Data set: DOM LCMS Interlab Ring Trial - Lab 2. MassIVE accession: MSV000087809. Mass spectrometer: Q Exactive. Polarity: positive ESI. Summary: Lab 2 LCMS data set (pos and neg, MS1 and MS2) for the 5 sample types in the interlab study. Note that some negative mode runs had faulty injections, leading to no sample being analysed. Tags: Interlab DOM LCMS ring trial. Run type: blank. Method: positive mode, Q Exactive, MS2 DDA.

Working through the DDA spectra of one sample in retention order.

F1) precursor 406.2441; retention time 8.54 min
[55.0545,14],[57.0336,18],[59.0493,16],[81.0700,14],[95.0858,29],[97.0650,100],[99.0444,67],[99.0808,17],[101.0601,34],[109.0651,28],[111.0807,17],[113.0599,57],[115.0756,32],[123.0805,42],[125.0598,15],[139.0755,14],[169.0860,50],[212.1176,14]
Fragment formulas: 99.0444 C5H7O2+, 97.0650 C6H9O+. Ion C19H36NO8+, likely [M+NH4]+ of C19H32O8; structure open. Estimated probability 0.90.

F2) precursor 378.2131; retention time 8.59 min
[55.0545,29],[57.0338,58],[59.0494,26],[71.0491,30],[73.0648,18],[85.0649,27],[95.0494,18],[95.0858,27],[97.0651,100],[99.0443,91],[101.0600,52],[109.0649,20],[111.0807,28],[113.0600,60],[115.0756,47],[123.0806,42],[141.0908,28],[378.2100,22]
Fragment formulas: 115.0756 C6H11O2+, 113.0600 C6H9O2+, 101.0600 C5H9O2+, 99.0443 C5H7O2+, 97.0651 C6H9O+, 57.0338 C3H5O+. The ion is C17H32NO8+. Estimated probability 0.91.
Ranked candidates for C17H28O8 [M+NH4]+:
C(OCC(COCC1CO1)(COCC1CO1)COCC1CO1)C1CO1: 21%
none of these: 79%

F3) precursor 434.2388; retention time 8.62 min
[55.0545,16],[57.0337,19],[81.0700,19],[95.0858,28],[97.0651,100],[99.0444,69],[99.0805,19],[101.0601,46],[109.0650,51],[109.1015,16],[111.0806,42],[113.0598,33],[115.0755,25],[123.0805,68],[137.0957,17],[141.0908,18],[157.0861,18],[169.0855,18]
Main product ions: 109.0650 C7H9O+, 99.0444 C5H7O2+, 97.0651 C6H9O+. Ion formula probably C20H36NO9+. Estimated probability 0.62.

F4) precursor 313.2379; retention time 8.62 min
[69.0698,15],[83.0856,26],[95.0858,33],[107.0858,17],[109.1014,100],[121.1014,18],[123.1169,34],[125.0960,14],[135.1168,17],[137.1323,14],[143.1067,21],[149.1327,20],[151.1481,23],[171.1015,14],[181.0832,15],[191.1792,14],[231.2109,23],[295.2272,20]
Main product ions: 123.1169 C9H15+, 109.1014 C8H13+, 95.0858 C7H11+, 83.0856 C6H11+. The ion is C18H33O4+. Estimated probability 1.00.

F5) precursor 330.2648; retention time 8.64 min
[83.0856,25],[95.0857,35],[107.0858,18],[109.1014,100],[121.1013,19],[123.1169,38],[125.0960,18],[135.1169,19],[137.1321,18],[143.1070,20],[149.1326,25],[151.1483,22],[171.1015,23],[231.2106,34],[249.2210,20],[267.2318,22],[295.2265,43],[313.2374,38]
Fragment formulas: 313.2374 C18H33O4+, 295.2265 C18H31O3+, 231.2106 C17H27+, 123.1169 C9H15+, 109.1014 C8H13+, 95.0857 C7H11+. Ion C18H36NO4+, likely [M+NH4]+ of C18H32O4; structure open. Estimated probability 0.97.

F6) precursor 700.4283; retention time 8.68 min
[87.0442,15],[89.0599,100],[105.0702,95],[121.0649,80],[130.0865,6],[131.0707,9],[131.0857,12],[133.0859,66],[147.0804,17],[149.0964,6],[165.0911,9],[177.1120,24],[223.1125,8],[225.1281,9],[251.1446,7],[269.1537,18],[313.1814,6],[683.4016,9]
Peaks explained: 133.0859 C6H13O3+, 121.0649 C8H9O+, 105.0702 C8H9+, 89.0599 C4H9O2+. Ion C36H62NO12+, likely [M+NH4]+ of C36H58O12; structure open. Estimated probability 0.96.

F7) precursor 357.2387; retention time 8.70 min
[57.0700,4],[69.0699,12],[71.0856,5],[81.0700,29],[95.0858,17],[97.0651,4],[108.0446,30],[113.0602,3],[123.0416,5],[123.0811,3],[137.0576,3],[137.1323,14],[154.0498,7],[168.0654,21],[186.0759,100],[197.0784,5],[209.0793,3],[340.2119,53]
Fragments: 340.2119 C18H30NO5+, 186.0759 C8H12NO4+, 108.0446 C6H6NO+. Ion C18H33N2O5+, likely [M+NH4]+ of C18H29NO5; structure open. Estimated probability 0.80.

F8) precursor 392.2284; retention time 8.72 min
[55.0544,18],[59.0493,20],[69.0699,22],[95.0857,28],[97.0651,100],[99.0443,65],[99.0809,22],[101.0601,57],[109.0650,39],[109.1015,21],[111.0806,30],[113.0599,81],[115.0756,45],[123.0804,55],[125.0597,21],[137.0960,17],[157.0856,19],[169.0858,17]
Fragment formulas: 113.0599 C6H9O2+, 99.0443 C5H7O2+, 97.0651 C6H9O+. Ion C18H34NO8+, likely [M+NH4]+ of C18H30O8; structure open. Estimated probability 0.96.
Ranked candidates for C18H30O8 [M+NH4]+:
CC(OCC1CO1)C(OCC1CO1)C(OCC1CO1)C(C)OCC1CO1: 7%
C(OCC(COCC1CO1)C(COCC1CO1)COCC1CO1)C1CO1: 4%
none of these: 89%

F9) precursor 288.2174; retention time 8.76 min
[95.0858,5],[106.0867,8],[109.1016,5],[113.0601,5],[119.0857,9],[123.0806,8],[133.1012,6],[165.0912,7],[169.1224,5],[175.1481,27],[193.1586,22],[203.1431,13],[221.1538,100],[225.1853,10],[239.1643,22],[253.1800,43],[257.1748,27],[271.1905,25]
Peaks explained: 271.1905 C15H27O4+, 257.1748 C14H25O4+, 253.1800 C15H25O3+, 239.1643 C14H23O3+, 221.1538 C14H21O2+, 175.1481 C13H19+. The ion is C15H30NO4+. Estimated probability 1.00.

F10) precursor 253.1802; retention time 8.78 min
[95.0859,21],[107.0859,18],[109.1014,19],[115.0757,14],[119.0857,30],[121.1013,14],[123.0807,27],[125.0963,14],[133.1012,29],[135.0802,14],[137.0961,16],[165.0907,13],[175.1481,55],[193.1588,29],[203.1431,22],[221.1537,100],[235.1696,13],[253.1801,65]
Fragment formulas: 221.1537 C14H21O2+, 203.1431 C14H19O+, 193.1588 C13H21O+, 175.1481 C13H19+, 133.1012 C10H13+, 119.0857 C9H11+. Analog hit: Methyl jasmonate | CCC=CCC1C(=O)CCC1CC(=O)OC | [M+H]+ | delta +28.0313 | +C2H4. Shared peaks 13, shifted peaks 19. So [M+H]+ of C15H24O3. The scaffold is a hypothesis. May be an in-source fragment of F9.

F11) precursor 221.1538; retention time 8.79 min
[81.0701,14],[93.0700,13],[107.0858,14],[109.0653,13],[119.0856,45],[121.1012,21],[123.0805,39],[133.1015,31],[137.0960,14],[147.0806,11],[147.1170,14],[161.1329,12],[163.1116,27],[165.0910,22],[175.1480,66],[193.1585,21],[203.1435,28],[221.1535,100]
Main product ions: 203.1435 C14H19O+, 175.1480 C13H19+, 133.1015 C10H13+, 119.0856 C9H11+. The ion is C14H21O2+. Estimated probability 0.99. Possibly an in-source product of F9.

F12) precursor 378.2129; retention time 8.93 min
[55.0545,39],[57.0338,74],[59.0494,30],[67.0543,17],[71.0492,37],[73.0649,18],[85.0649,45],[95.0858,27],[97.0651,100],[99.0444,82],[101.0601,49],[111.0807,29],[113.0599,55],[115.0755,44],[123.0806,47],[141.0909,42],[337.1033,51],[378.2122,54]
Assigned ions: 99.0444 C5H7O2+, 97.0651 C6H9O+, 57.0338 C3H5O+. The ion is C17H32NO8+. Estimated probability 0.91.
Ranked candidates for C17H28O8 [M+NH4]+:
C(OCC(COCC1CO1)(COCC1CO1)COCC1CO1)C1CO1: 21%
none of these: 79%

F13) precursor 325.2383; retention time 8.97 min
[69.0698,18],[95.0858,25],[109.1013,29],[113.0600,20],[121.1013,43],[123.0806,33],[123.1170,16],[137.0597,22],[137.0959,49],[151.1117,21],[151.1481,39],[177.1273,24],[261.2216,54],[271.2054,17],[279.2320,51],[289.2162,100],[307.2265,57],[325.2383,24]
The ion is C19H33O4+. Estimated probability 0.98.

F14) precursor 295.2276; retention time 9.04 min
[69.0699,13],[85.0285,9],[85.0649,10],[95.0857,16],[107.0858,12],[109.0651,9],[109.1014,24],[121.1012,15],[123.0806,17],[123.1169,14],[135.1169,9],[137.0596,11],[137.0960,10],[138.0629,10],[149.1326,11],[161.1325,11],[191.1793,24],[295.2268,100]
Fragment formulas: 191.1793 C14H23+, 123.1169 C9H15+, 109.1014 C8H13+, 95.0857 C7H11+. The ion is C18H31O3+. Estimated probability 1.00.

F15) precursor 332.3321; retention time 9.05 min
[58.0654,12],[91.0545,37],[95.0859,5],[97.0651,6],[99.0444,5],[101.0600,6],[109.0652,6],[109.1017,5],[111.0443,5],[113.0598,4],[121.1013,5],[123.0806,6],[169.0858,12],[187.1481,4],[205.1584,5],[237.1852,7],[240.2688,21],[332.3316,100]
Fragment formulas: 240.2688 C16H34N+, 91.0545 C7H7+, 58.0654 C3H8N+. The ion is C23H42N+. Likely class: Benzene and substituted derivatives. Estimated probability 0.98.

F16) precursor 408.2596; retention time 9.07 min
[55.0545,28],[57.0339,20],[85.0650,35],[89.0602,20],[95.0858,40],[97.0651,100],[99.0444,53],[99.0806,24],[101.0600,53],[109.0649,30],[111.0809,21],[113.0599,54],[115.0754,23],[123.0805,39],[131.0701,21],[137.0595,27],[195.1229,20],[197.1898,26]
Fragments: 113.0599 C6H9O2+, 99.0444 C5H7O2+, 97.0651 C6H9O+. Ion C19H38NO8+, likely [M+NH4]+ of C19H34O8; structure open. Estimated probability 0.94.

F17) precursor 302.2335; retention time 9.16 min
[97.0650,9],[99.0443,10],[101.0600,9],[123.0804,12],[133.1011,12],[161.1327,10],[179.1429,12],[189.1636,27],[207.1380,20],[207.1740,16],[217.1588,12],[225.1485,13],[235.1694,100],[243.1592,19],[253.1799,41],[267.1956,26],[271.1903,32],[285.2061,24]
Fragment formulas: 285.2061 C16H29O4+, 271.1903 C15H27O4+, 267.1956 C16H27O3+, 253.1799 C15H25O3+, 235.1694 C15H23O2+, 189.1636 C14H21+. The ion is C16H32NO4+. Estimated probability 1.00.

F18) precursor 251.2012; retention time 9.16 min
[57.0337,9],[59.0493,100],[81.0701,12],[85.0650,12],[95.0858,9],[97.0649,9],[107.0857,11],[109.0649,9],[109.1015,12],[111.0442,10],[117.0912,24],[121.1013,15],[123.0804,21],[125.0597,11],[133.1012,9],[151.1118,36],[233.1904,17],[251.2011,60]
The ion is C16H27O2+. Estimated probability 0.99.

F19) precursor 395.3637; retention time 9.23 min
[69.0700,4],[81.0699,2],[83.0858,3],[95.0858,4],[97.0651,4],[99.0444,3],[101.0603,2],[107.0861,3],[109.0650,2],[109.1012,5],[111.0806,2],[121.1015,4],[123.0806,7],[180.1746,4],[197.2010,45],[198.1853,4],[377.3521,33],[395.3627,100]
Fragment formulas: 377.3521 C24H45N2O+, 198.1853 C12H24NO+, 197.2010 C12H25N2+, 109.1012 C8H13+, 97.0651 C6H9O+, 95.0858 C7H11+. Ion formula probably C24H47N2O2+. Estimated probability 0.87.

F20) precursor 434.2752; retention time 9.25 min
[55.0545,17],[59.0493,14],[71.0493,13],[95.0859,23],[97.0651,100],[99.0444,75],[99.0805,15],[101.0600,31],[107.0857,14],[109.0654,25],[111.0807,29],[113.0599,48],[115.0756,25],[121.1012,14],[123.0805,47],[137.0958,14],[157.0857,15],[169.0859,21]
Main product ions: 113.0599 C6H9O2+, 101.0600 C5H9O2+, 99.0444 C5H7O2+, 97.0651 C6H9O+. Ion formula probably C21H40NO8+. Estimated probability 0.89.

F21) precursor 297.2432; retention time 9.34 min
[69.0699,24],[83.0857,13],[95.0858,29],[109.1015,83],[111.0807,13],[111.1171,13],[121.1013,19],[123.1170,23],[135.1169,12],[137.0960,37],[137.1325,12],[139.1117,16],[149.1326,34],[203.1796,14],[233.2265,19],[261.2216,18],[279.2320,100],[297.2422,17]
Main product ions: 279.2320 C18H31O2+, 109.1015 C8H13+. The ion is C18H33O3+. Estimated probability 1.00.

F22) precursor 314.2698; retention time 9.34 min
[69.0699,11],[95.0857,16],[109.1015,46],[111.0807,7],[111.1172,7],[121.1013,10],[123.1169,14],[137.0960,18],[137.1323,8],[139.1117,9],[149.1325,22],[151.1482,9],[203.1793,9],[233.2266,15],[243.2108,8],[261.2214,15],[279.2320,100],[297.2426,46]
The ion is C18H36NO3+. Estimated probability 1.00.

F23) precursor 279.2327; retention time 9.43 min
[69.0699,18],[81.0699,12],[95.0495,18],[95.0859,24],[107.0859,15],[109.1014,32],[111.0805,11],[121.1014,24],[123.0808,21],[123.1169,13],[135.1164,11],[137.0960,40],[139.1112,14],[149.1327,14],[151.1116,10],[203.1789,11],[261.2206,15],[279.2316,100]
Main product ions: 109.1014 C8H13+, 95.0859 C7H11+. The ion is C18H31O2+. Estimated probability 0.99.

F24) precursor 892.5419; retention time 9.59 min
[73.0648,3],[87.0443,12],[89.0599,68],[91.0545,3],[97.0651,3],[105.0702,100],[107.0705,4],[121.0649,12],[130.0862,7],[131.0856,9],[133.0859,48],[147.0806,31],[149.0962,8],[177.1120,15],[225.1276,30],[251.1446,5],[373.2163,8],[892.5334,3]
Peaks explained: 225.1276 C16H17O+, 147.0806 C10H11O+, 105.0702 C8H9+, 87.0443 C4H7O2+. Ion C48H78NO14+, likely [M+NH4]+ of C48H74O14; structure open. Likely class: Benzene and substituted derivatives. Estimated probability 0.93.
Ranked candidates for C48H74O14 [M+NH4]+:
CC(c1ccccc1)c1ccc(OCCOCCOCCOCCOCCOCCOCCOCCOCCOCCOCCOCCOCCO)c(C(C)c2ccccc2)c1: 30%
none of these: 70%

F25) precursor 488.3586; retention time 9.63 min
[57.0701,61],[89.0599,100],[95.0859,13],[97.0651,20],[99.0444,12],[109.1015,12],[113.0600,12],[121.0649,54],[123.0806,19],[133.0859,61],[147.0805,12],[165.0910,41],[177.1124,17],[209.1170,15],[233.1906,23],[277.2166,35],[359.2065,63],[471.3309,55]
Peaks explained: 359.2065 C18H31O7+, 57.0701 C4H9+. The ion is C26H50NO7+. Estimated probability 0.99.

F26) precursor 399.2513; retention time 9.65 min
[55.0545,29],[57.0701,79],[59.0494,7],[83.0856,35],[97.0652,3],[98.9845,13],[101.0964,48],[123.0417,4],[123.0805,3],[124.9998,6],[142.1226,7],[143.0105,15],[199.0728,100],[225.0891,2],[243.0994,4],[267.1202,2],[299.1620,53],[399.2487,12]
Assigned ions: 299.1620 C12H28O6P+, 199.0728 C6H16O5P+, 101.0964 C6H13O+, 57.0701 C4H9+. [M+H]+ of C18H39O7P: Tri(butoxyethyl)phosphate, CCCCOCCOP(=O)(OCCOCCCC)OCCOCCCC. Likely class: Organic phosphoric acids and derivatives. Estimated probability 0.97.
Ranked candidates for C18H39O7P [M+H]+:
Tri(butoxyethyl)phosphate, CCCCOCCOP(=O)(OCCOCCCC)OCCOCCCC: 97%
none of these: 3%

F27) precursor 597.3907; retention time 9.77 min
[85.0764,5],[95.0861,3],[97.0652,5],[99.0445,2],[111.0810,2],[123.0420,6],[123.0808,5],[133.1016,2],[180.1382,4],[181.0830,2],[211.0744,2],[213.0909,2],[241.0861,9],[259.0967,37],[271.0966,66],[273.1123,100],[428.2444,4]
Peaks explained: 273.1123 C16H17O4+, 271.0966 C16H15O4+, 259.0967 C15H15O4+, 241.0861 C15H13O3+, 97.0652 C6H9O+, 85.0764 C4H9N2+. Ion C35H53N2O6+, likely [M+H]+ of C35H52N2O6; structure open. Estimated probability 0.91.
Ranked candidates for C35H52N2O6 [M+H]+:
COc1cc(CNC(=O)CCCCC=CC(C)C)cc(-c2cc(CNC(=O)CCCCCC(C)C)cc(OC)c2O)c1O (in silico): 23%
none of these: 77%

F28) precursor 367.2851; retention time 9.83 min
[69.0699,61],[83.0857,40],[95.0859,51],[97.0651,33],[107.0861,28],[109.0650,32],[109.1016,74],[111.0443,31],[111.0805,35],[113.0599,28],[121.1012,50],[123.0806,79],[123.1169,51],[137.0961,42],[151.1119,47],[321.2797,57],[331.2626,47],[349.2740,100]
Peaks explained: 349.2740 C22H37O3+, 109.1016 C8H13+. The ion is C22H39O4+. Estimated probability 0.98.

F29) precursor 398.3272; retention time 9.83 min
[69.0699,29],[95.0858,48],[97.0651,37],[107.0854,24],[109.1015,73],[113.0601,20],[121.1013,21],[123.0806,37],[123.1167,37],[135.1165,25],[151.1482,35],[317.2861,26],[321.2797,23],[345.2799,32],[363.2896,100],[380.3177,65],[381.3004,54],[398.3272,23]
Assigned ions: 380.3177 C23H42NO3+, 363.2896 C23H39O3+, 109.1015 C8H13+. The ion is C23H44NO4+. Estimated probability 0.99.
